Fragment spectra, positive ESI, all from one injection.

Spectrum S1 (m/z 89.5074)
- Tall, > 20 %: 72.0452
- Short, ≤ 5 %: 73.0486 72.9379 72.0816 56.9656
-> No annotation. RT = 380 s CE 30.

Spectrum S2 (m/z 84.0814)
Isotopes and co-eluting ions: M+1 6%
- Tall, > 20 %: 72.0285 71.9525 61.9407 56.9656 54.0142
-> Unknown. RT = 367 s CE 30.

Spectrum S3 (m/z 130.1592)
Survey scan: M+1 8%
- Tall, > 20 %: 130.1593 [C8H20N+ (precursor)] 74.0972 [C4H12N+] 57.0708 [C4H9+]
- Medium, 5–20 %: 112.9672 89.0716 88.0762
- Short, ≤ 5 %: 72.0452 50.9554
-> The ion is C8H20N+. RT = 560 s CE 30.

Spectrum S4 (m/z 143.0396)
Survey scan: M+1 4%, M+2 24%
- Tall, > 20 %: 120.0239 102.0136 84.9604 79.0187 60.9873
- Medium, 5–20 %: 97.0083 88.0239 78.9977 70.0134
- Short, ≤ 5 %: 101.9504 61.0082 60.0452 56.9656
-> Not annotated. RT = 342 s CE 30.

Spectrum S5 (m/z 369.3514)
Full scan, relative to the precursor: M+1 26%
- Tall, > 20 %: 308.7868 164.9131 161.1329 [C12H17+] 147.1170 [C11H15+] 135.1169 [C10H15+] 105.0705 [C8H9+] 95.0860 [C7H11+] 93.0705 [C7H9+] 91.0545 [C7H7+] 83.0864 [C6H11+] 81.0705 [C6H9+]
- Medium, 5–20 %: 243.8465 111.1180 [C8H15+] 109.1019 [C8H13+] 69.0702 [C5H9+] 54.9436
-> The ion is C27H45+. Class: Steroids and steroid derivatives. RT = 517 s CE 30.

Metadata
Species: Homo sapiens
Acquired on: Thermo Q Exactive Orbitrap
This injection: method: positive mode, reversed phase; material: cultured cells; time: 24 h; strain: 5637 bladder cancer cell line; treatment: Hypoxia plus glucose restriction; sample source: T24 cells
Data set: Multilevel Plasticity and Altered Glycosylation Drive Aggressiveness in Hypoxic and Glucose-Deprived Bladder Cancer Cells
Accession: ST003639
